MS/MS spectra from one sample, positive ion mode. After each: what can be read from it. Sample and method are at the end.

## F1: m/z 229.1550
58.0656:2[C3H8N+] 60.0812:3[C3H10N+] 69.0338:1 70.0654:9[C4H8N+] 73.0287:1[C3H5O2+] 85.0286:3[C4H5O2+] 86.0602:1[C4H8NO+] 87.0441:1[C4H7O2+] 97.0285:2[C5H5O2+] 98.0600:1[C5H8NO+] 100.0758:23[C5H10NO+] 112.0871:1 114.0551:1[C5H8NO2+] 114.0916:2[C6H12NO+] 124.0759:2[C7H10NO+] 127.0394:1[C6H7O3+] 142.0864:15[C7H12NO2+ loss of C4H9NO] 143.0902:1 157.0495:1 160.0968:1[C7H14NO3+ loss of C4H7N] 170.0811:1[C8H12NO3+ loss of C3H9N] 175.0477:1 175.0604:1 182.0804:1 191.0390:1 194.0812:2 213.1598:1 229.1550:100[C11H21N2O3+ precursor]
Call: Ion formula C11H21N2O3+; adduct and structure open. Retention time: 0.3 min.
Candidates, with the chance of each: Tmap, CC(C(=O)N1CCCC1C(=O)[O-])[N+](C)(C)C as [M]+, p=23%; C[N+](C)(C)CCC(=O)N1CCCC1C(=O)O as [M]+ (in silico), p=3%; something else, p=74%

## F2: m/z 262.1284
69.0338:7[C4H5O+] 70.0655:16[C4H8N+] 72.0811:13[C4H10N+] 84.0810:15[C5H10N+] 85.0286:19[C4H5O2+] 97.0285:14[C5H5O2+] 98.9843:11 99.0552:7 118.0864:100[C5H12NO2+] 126.0914:8[C7H12NO+] 127.0391:13[C6H7O3+] 130.0865:13[C6H12NO2+] 130.0977:5 140.1069:8[C8H14NO+] 143.0190:9 144.1130:13 146.0925:27 161.0294:10 163.0280:6 171.1127:6 173.0296:8 191.0390:7 198.1121:8[C10H16NO3+ loss of CH2O2 + H2O] 216.1234:23[C10H18NO4+ loss of CH2O2] 231.1341:24 244.1176:26[C11H18NO5+ loss of H2O] 245.1500:14 262.1289:37[C11H20NO6+ precursor]
Call: Ion formula C11H20NO6+; adduct and structure open. Class: Carboxylic acids and derivatives. Retention time: 0.3 min.

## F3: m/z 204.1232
60.0812:15[C3H10N+ protonated trimethylamine] 69.0339:3 81.0337:3 85.0285:100[C4H5O2+ acylcarnitine marker] 86.0319:5 97.0285:12 99.0442:4 109.0285:11 127.0391:5 144.1021:4[C7H14NO2+ loss of C2H4O2] 145.0497:19[C6H9O4+ loss of C3H9N] 204.1229:39[C9H18NO4+ precursor]
Call: Level 2: Acetylcarnitine | C9H18NO4 | [M]+ | CC(=O)OC(CC(=O)O)C[N+](C)(C)C Shorthand CAR 2:0. Class: Fatty Acyls. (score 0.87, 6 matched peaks). Retention time: 0.3 min.

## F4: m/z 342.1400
57.0339:8[C3H5O+] 69.0338:28[C4H5O+] 70.0652:6 73.0287:24[C3H5O2+] 75.0444:6[C3H7O2+] 81.0336:7[C5H5O+] 85.0286:91[C4H5O2+] 91.0391:7[C3H7O3+] 97.0285:98[C5H5O2+] 99.0441:13[C5H7O2+] 103.0390:52[C4H7O3+] 105.0336:47[C7H5O+] 109.0283:10[C6H5O2+] 115.0391:97[C5H7O3+] 116.0423:7 127.0391:100[C6H7O3+] 128.0424:7 133.0498:9[C5H9O4+] 145.0496:72[C6H9O4+] 157.0498:24[C7H9O4+] 163.0602:41[C6H11O5+] 163.0754:69[C10H11O2+] 175.0603:58[C7H11O5+] 181.0973:32 210.0623:14 210.0871:7 211.0608:12[C10H11O5+] 307.1022:9[C12H19O9+ loss of H2O + NH3]
Call: Ion C12H24NO10+, likely [M+NH4]+ of C12H20O10; structure open. Retention time: 0.3 min.

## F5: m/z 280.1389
69.0339:17[C4H5O+] 70.0655:15[C4H8N+] 71.0495:14[C4H7O+] 72.0812:20[C4H10N+] 73.0287:11[C3H5O2+] 83.0493:12[C5H7O+] 85.0285:37[C4H5O2+] 87.0442:17[C4H7O2+] 97.0284:33[C5H5O2+] 99.0439:16[C5H7O2+] 101.0598:11[C5H9O2+] 112.0870:11 118.0864:74[C5H12NO2+] 127.0389:22[C6H7O3+] 130.0863:19[C6H12NO2+] 149.0239:14[C8H5O3+] 162.1239:20 178.9844:13 179.0004:22 181.0094:42 196.0969:16[C10H14NO3+ loss of CH8O4] 198.1126:11[C10H16NO3+ loss of CH6O4] 216.1236:46[C10H18NO4+ loss of CH2O2 + H2O] 219.0573:20 244.1182:56[C11H18NO5+ loss of 2 H2O] 262.1285:100[C11H20NO6+ loss of H2O] 263.0141:17 263.1334:12
Call: Ion C11H22NO7+, likely [M+H]+ of C11H21NO7; structure open. Retention time: 0.4 min.
Candidates for C11H21NO7 [M+H]+, with the chance of each: CC(C)C(N)C(=O)OCC(=O)C(O)C(O)C(O)CO, p=26%; CC(C)C(N)C(=O)OCC1(O)OC(CO)C(O)C1O, p=7%; CC(C)C(N)C(=O)OC(C(O)C=O)C(O)C(O)CO, p=7%; N-(1-Deoxy-1-fructosyl)valine, CC(C)C(NCC1(O)OC(CO)C(O)C1O)C(=O)O, p=5%; CC(C)C(N)C(=O)OC(C=O)C(O)C(O)C(O)CO, p=5%; something else, p=50%

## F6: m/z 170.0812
70.0655:61[C4H8N+] 81.0449:11 81.0701:5[C6H9+ loss of C2H3NO3] 83.0496:6[C5H7O+ loss of C3H5NO2] 83.0606:43 89.0711:8 95.0496:6[C6H7O+ loss of C2H5NO2] 95.0605:20 97.0649:6 109.0286:10[C6H5O2+ loss of C2H7NO] 109.0649:7[C7H9O+ loss of CH3NO2] 111.0442:11[C6H7O2+ loss of C2H5NO] 112.0871:6 119.0179:5 124.0396:6[C6H6NO2+ loss of C2H6O] 125.0600:9[C7H9O2+ loss of CH3NO] 125.0710:14 126.0551:29[C6H8NO2+ loss of C2H4O] 126.1026:6 139.0390:6[C7H7O3+ loss of CH5N] 139.0867:9 141.0549:15[C7H9O3+ loss of CH3N] 142.0499:11[C6H8NO3+ loss of C2H4] 151.0867:19 152.0709:8[C8H10NO2+ loss of H2O] 153.0661:6 153.1025:6 170.0814:100[C8H12NO3+ precursor]
Call: Ion formula C8H12NO3+; adduct and structure open. Retention time: 0.4 min.

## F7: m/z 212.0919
70.0655:100[C4H8N+] 86.0602:3 87.0442:8[C4H7O2+] 97.0285:3 98.0602:5[C5H8NO+] 105.0336:9[C7H5O+] 110.0602:3 112.0871:75 125.0599:3 125.0710:3 126.0551:10[C6H8NO2+ loss of C4H6O2] 149.0600:15[C9H9O2+ loss of CH5NO2] 153.0549:5[C8H9O3+ loss of C2H5NO] 166.0863:3 170.0574:2 177.1026:3 193.0979:2 194.0814:17[C10H12NO3+ loss of H2O] 195.1131:7 212.0920:20[C10H14NO4+ precursor]
Call: Ion formula C10H14NO4+; adduct and structure open. Retention time: 0.4 min.

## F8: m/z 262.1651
59.0497:5[C3H7O+] 60.0812:10[C3H10N+] 71.0496:4[C4H7O+] 83.0494:6[C5H7O+] 85.0286:100[C4H5O2+] 86.0603:6[C4H8NO+] 93.0574:5 97.0284:9[C5H5O2+] 97.0649:5[C6H9O+] 99.0442:13[C5H7O2+] 101.0596:8[C5H9O2+] 103.0391:7[C4H7O3+] 117.0547:4[C5H9O3+] 118.0866:7[C5H12NO2+] 129.0548:4[C6H9O3+] 143.0818:7 145.0497:22[C6H9O4+] 167.0706:5[C9H11O3+ loss of C3H13NO2] 185.0809:9[C9H13O4+ loss of C3H11NO] 200.0919:5[C9H14NO4+ loss of C3H10O] 202.0862:5 215.0582:8 216.1234:6[C10H18NO4+ loss of C2H6O] 217.0388:7 230.0815:33 244.0971:13 244.1539:14[C12H22NO4+ loss of H2O] 262.1652:84[C12H24NO5+ precursor]
Call: [M+H]+ of CAR 5:0;O, C12H23NO5 (rule-based lipid annotation). Retention time: 0.4 min.

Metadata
Organism or sample type: Homo sapiens
Acquired on: Q Exactive
Extract: ethanol-water (9:1)
Material: oral cavity swab
Time: day 6
Method: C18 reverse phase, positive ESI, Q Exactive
Keywords: SEED, untargeted metabolomics, fecal
